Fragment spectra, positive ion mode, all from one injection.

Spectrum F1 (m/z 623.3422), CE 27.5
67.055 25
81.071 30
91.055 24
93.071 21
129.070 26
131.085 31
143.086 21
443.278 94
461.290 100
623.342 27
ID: The ion is C33H51O11+.
Assigned peaks: 623.342: C33H51O11+ precursor; 461.290: C27H41O6+; 443.278: C27H39O5+; 143.086: C11H11+; 131.085: C10H11+; 129.070: C10H9+; 93.071: C7H9+; 91.055: C7H7+; 81.071: C6H9+; 67.055: C5H7+

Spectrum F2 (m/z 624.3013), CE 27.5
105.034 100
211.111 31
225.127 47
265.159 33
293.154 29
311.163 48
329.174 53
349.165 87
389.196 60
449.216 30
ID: The ion is C31H46NO12+. Class: Prenol lipids.
Assigned peaks: 449.216: C24H33O8+; 389.196: C22H29O6+; 349.165: C19H25O6+; 329.174: C20H25O4+; 311.163: C20H23O3+; 293.154: C20H21O2+; 265.159: C19H21O+; 225.127: C16H17O+; 211.111: C15H15O+; 105.034: C7H5O+

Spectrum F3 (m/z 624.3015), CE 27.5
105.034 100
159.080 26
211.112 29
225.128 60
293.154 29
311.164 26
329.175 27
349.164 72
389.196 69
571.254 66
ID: Ion C31H46NO12+, likely [M+NH4]+ of C31H42O12; structure open.
Assigned peaks: 571.254: C31H39O10+ loss of 2 H2O + NH3; 389.196: C22H29O6+; 329.175: C20H25O4+; 311.164: C20H23O3+; 293.154: C20H21O2+; 225.128: C16H17O+; 211.112: C15H15O+; 159.080: C11H11O+; 105.034: C7H5O+

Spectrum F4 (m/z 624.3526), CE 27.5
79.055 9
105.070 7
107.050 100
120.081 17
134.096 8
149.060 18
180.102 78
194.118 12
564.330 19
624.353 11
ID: Ion C36H50NO8+, likely [M+H]+ of C36H49NO8; structure open.
Chance of each structure for C36H49NO8 [M+H]+: C=C1C(OC(=O)CC(NC)c2ccccc2)CCC2(C)C1CC1CC(OC(C)=O)C(C)=C(C(OC(C)=O)C2OC(C)=O)C1(C)C (in silico) (11%); not listed (89%)
Assigned peaks: 624.353: C36H50NO8+ precursor; 194.118: C11H16NO2+; 180.102: C10H14NO2+; 149.060: C9H9O2+; 134.096: C9H12N+; 120.081: C8H10N+; 107.050: C7H7O+; 105.070: C8H9+; 79.055: C6H7+

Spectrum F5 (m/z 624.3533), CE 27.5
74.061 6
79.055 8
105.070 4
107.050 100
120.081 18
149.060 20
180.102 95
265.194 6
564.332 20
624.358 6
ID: Ion C36H50NO8+, likely [M+H]+ of C36H49NO8; structure open.
Chance of each structure for C36H49NO8 [M+H]+: C=C1C(OC(=O)CC(NC)c2ccccc2)CCC2(C)C1CC1CC(OC(C)=O)C(C)=C(C(OC(C)=O)C2OC(C)=O)C1(C)C (in silico) (11%); not listed (89%)
Assigned peaks: 624.358: C36H50NO8+ precursor; 564.332: C34H46NO6+ loss of C2H4O2; 265.194: C20H25+; 180.102: C10H14NO2+; 149.060: C9H9O2+; 120.081: C8H10N+; 107.050: C7H7O+; 79.055: C6H7+; 74.061: C3H8NO+

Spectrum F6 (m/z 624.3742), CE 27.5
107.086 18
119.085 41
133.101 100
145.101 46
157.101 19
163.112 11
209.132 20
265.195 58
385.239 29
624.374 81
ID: Ion C33H54NO10+, likely [M+NH4]+ of C33H50O10; structure open.
Assigned peaks: 624.374: C33H54NO10+ precursor; 385.239: C24H33O4+; 265.195: C20H25+; 209.132: C16H17+; 163.112: C11H15O+; 157.101: C12H13+; 145.101: C11H13+; 133.101: C10H13+; 119.085: C9H11+; 107.086: C8H11+

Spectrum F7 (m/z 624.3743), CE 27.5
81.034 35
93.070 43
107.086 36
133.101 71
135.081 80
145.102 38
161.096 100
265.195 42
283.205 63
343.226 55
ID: The ion is C33H54NO10+. Class: Prenol lipids.
Assigned peaks: 343.226: C22H31O3+; 283.205: C20H27O+; 265.195: C20H25+; 161.096: C11H13O+; 145.102: C11H13+; 135.081: C9H11O+; 133.101: C10H13+; 107.086: C8H11+; 93.070: C7H9+; 81.034: C5H5O+

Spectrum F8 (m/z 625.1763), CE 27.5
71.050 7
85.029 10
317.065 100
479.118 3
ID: The ion is C28H33O16+.
Assigned peaks: 317.065: C16H13O7+; 85.029: C4H5O2+; 71.050: C4H7O+

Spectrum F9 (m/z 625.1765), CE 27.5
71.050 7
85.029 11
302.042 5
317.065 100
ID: Neutral formula C28H32O16 ([M+H]+); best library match isorhamnetin-3-O-rutinoside, SMILES C1(C)OC(OCC2OC(Oc3c(-c4ccc(O)c(OC)c4)oc4cc(O)cc(O)c4c3=O)C(O)C(O)C2O)C(O)C(O)C1O. Alternative with the same formula: COc1cc(-c2oc3cc(O)cc(O)c3c(=O)c2OCC2OC(OC3OC(C)C(O)C(O)C3O)C(O)C(O)C2O)ccc1O.
Assigned peaks: 317.065: C16H13O7+; 85.029: C4H5O2+; 71.050: C4H7O+

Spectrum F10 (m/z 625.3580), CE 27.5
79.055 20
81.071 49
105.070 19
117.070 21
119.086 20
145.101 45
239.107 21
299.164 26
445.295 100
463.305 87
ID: The ion is C33H53O11+. Class: Steroids and steroid derivatives.
Assigned peaks: 463.305: C27H43O6+; 445.295: C27H41O5+; 299.164: C19H23O3+; 239.107: C16H15O2+; 145.101: C11H13+; 119.086: C9H11+; 117.070: C9H9+; 105.070: C8H9+; 81.071: C6H9+; 79.055: C6H7+

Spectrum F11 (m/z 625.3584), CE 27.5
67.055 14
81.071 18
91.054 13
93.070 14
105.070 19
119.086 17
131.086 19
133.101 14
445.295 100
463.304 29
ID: The ion is C33H53O11+.
Assigned peaks: 445.295: C27H41O5+; 133.101: C10H13+; 131.086: C10H11+; 119.086: C9H11+; 105.070: C8H9+; 93.070: C7H9+; 91.054: C7H7+; 81.071: C6H9+; 67.055: C5H7+

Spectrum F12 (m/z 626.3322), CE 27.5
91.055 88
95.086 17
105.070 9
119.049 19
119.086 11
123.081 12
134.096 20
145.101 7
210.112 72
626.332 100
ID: The ion is C35H48NO9+.
Assigned peaks: 626.332: C35H48NO9+ precursor; 210.112: C11H16NO3+; 145.101: C11H13+; 134.096: C9H12N+; 123.081: C8H11O+; 119.086: C9H11+; 119.049: C8H7O+; 105.070: C8H9+; 95.086: C7H11+; 91.055: C7H7+

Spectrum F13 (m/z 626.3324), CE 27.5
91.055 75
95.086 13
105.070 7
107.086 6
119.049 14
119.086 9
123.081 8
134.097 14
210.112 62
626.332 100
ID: The ion is C35H48NO9+.
Assigned peaks: 626.332: C35H48NO9+ precursor; 210.112: C11H16NO3+; 134.097: C9H12N+; 123.081: C8H11O+; 119.086: C9H11+; 119.049: C8H7O+; 107.086: C8H11+; 105.070: C8H9+; 95.086: C7H11+; 91.055: C7H7+

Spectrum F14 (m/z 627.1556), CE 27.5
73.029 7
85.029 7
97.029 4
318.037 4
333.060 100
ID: The ion is C27H31O17+.
Assigned peaks: 333.060: C16H13O8+; 85.029: C4H5O2+; 73.029: C3H5O2+

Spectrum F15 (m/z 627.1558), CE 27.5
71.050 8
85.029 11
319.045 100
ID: The ion is C27H31O17+. Class: Flavonoids.
Assigned peaks: 319.045: C15H11O8+; 85.029: C4H5O2+; 71.050: C4H7O+

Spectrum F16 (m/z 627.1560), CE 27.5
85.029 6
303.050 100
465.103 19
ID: [M+H]+ of C27H30O17: Quercetin 3-O-sophoroside, O=c1c(OC2OC(CO)C(O)C(O)C2OC2OC(CO)C(O)C(O)C2O)c(-c2ccc(O)c(O)c2)oc2cc(O)cc(O)c12, or an isomer much like it.
Chance of each structure for C27H30O17 [M+H]+: q-Gal-glu, O=c1c(OC2OC(CO)C(O)C(O)C2O)c(-c2ccc(O)c(O)c2)oc2cc(OC3OC(CO)C(O)C(O)C3O)cc(O)c12 (24%); Quercetin 3-gentiobioside, O=c1c(OC2OC(COC3OC(CO)C(O)C(O)C3O)C(O)C(O)C2O)c(-c2ccc(O)c(O)c2)oc2cc(O)cc(O)c12 (7%); Quercetin 3-O-sophoroside, O=c1c(OC2OC(CO)C(O)C(O)C2OC2OC(CO)C(O)C(O)C2O)c(-c2ccc(O)c(O)c2)oc2cc(O)cc(O)c12 (7%); Quercetin-3,4'-O-di-beta-glucoside, O=c1c(OC2OC(CO)C(O)C(O)C2O)c(-c2ccc(OC3OC(CO)C(O)C(O)C3O)c(O)c2)oc2cc(O)cc(O)c12 (4%); Quercetin 3-beta-laminaribioside, O=c1c(OC2OC(CO)C(O)C(OC3OC(CO)C(O)C(O)C3O)C2O)c(-c2ccc(O)c(O)c2)oc2cc(O)cc(O)c12 (4%); not listed (54%)
Assigned peaks: 465.103: C21H21O12+; 303.050: C15H11O7+; 85.029: C4H5O2+

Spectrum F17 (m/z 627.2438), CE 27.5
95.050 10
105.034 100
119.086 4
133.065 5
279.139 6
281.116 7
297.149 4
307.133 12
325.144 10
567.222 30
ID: The ion is C33H39O12+.
Assigned peaks: 567.222: C31H35O10+ loss of C2H4O2; 325.144: C20H21O4+; 307.133: C20H19O3+; 279.139: C19H19O2+; 133.065: C9H9O+; 105.034: C7H5O+; 95.050: C6H7O+

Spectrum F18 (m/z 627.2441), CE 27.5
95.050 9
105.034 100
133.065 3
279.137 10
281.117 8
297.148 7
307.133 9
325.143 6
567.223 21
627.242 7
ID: The ion is C33H39O12+.
Assigned peaks: 627.242: C33H39O12+ precursor; 567.223: C31H35O10+ loss of C2H4O2; 325.143: C20H21O4+; 307.133: C20H19O3+; 297.148: C19H21O3+; 281.117: C18H17O3+; 279.137: C19H19O2+; 105.034: C7H5O+; 95.050: C6H7O+

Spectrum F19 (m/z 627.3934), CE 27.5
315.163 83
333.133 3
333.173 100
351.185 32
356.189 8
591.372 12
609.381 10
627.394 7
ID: No confident match or formula.

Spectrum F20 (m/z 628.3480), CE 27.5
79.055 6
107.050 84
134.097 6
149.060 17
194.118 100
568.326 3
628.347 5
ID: Ion C35H50NO9+, likely [M+H]+ of C35H49NO9; structure open.
Assigned peaks: 628.347: C35H50NO9+ precursor; 194.118: C11H16NO2+; 149.060: C9H9O2+; 134.097: C9H12N+; 107.050: C7H7O+; 79.055: C6H7+

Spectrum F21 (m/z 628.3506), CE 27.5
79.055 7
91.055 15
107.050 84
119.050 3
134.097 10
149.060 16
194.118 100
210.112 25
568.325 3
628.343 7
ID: Ion C35H50NO9+, likely [M+H]+ of C35H49NO9; structure open.
Assigned peaks: 628.343: C35H50NO9+ precursor; 210.112: C11H16NO3+; 194.118: C11H16NO2+; 149.060: C9H9O2+; 134.097: C9H12N+; 107.050: C7H7O+; 91.055: C7H7+; 79.055: C6H7+

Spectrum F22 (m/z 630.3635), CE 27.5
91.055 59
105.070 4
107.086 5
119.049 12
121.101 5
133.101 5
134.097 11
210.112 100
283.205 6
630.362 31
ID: The ion is C35H52NO9+.
Assigned peaks: 630.362: C35H52NO9+ precursor; 283.205: C20H27O+; 210.112: C11H16NO3+; 134.097: C9H12N+; 133.101: C10H13+; 121.101: C9H13+; 119.049: C8H7O+; 107.086: C8H11+; 91.055: C7H7+

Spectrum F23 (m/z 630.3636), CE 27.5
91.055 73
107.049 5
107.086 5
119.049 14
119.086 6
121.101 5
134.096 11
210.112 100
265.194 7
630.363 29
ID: The ion is C35H52NO9+.
Assigned peaks: 630.363: C35H52NO9+ precursor; 210.112: C11H16NO3+; 134.096: C9H12N+; 121.101: C9H13+; 119.086: C9H11+; 119.049: C8H7O+; 107.086: C8H11+; 107.049: C7H7O+; 91.055: C7H7+

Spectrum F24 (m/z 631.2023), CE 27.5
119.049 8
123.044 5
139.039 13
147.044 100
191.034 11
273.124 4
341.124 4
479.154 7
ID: Ion C31H35O14+, likely [M+H]+ of C31H34O14; structure open.
Assigned peaks: 479.154: C23H27O11+; 191.034: C10H7O4+; 147.044: C9H7O2+; 139.039: C7H7O3+; 123.044: C7H7O2+; 119.049: C8H7O+

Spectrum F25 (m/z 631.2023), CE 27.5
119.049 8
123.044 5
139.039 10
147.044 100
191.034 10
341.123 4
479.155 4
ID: Ion C31H35O14+, likely [M+H]+ of C31H34O14; structure open.
Assigned peaks: 479.155: C23H27O11+; 191.034: C10H7O4+; 147.044: C9H7O2+; 139.039: C7H7O3+; 123.044: C7H7O2+; 119.049: C8H7O+

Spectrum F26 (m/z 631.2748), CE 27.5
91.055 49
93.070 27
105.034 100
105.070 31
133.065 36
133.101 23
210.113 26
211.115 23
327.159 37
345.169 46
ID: Ion C33H43O12+, likely [M+H]+ of C33H42O12; structure open. Class: Prenol lipids.
Chance of each structure for C33H42O12 [M+H]+: CC(=O)OC1CC2(O)C(OC(=O)c3ccccc3)C3C4(OC(C)=O)COC4CC(O)C3(C)C(O)C(OC(C)=O)C(=C1C)C2(C)C (7%); CC(=O)OC12COC1CC(O)C1(C)C(=O)C(OC(=O)CC(C)O)C3=C(C)C(O)CC(O)(C(OC(=O)c4ccccc4)C21)C3(C)C (7%); CC(=O)OC1CC2(C(C)(C)O)C(=C1C)C(OC(C)=O)C(O)C1(C)C(O)CC3OCC3(OC(C)=O)C1C2OC(=O)c1ccccc1 (3%); not listed (83%)
Assigned peaks: 327.159: C20H23O4+; 133.101: C10H13+; 133.065: C9H9O+; 105.070: C8H9+; 105.034: C7H5O+; 93.070: C7H9+; 91.055: C7H7+

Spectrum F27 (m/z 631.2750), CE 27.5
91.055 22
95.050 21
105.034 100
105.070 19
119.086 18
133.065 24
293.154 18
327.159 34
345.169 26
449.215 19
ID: Ion C33H43O12+, likely [M+H]+ of C33H42O12; structure open.
Chance of each structure for C33H42O12 [M+H]+: CC(=O)OC1CC2(O)C(OC(=O)c3ccccc3)C3C4(OC(C)=O)COC4CC(O)C3(C)C(O)C(OC(C)=O)C(=C1C)C2(C)C (15%); CC(=O)OC12COC1CC(O)C1(C)C(=O)C(OC(=O)CC(C)O)C3=C(C)C(O)CC(O)(C(OC(=O)c4ccccc4)C21)C3(C)C (7%); CC(=O)OC1CC2(C(C)(C)O)C(=C1C)C(OC(C)=O)C(O)C1(C)C(O)CC3OCC3(OC(C)=O)C1C2OC(=O)c1ccccc1 (7%); not listed (71%)
Assigned peaks: 327.159: C20H23O4+; 293.154: C20H21O2+; 133.065: C9H9O+; 119.086: C9H11+; 105.070: C8H9+; 105.034: C7H5O+; 95.050: C6H7O+; 91.055: C7H7+

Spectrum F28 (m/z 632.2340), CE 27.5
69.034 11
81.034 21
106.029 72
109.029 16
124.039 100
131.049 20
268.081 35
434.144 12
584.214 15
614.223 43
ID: The ion is C31H38NO13+.
Assigned peaks: 614.223: C31H36NO12+ loss of H2O; 584.214: C30H34NO11+ loss of CH4O2; 434.144: C21H24NO9+; 268.081: C12H14NO6+; 131.049: C9H7O+; 124.039: C6H6NO2+; 109.029: C6H5O2+; 106.029: C6H4NO+; 81.034: C5H5O+; 69.034: C4H5O+

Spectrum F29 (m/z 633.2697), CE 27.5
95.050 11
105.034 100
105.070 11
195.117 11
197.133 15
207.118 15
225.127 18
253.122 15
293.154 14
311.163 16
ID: The ion is C36H41O10+. Class: Prenol lipids.
Assigned peaks: 293.154: C20H21O2+; 253.122: C17H17O2+; 225.127: C16H17O+; 207.118: C16H15+; 197.133: C15H17+; 195.117: C15H15+; 105.070: C8H9+; 105.034: C7H5O+; 95.050: C6H7O+

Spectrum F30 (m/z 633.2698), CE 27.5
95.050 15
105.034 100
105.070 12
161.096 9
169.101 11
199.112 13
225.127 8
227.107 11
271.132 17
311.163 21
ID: The ion is C36H41O10+.
Assigned peaks: 227.107: C15H15O2+; 225.127: C16H17O+; 199.112: C14H15O+; 169.101: C13H13+; 161.096: C11H13O+; 105.070: C8H9+; 105.034: C7H5O+; 95.050: C6H7O+

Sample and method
Source given for the study: Taxus wallichiana var. chinensis
Mass spectrometer: Q Exactive
Study: Reference metabolome of Taxus wallichiana var. chinensis, several tissues, redundant spectra removed
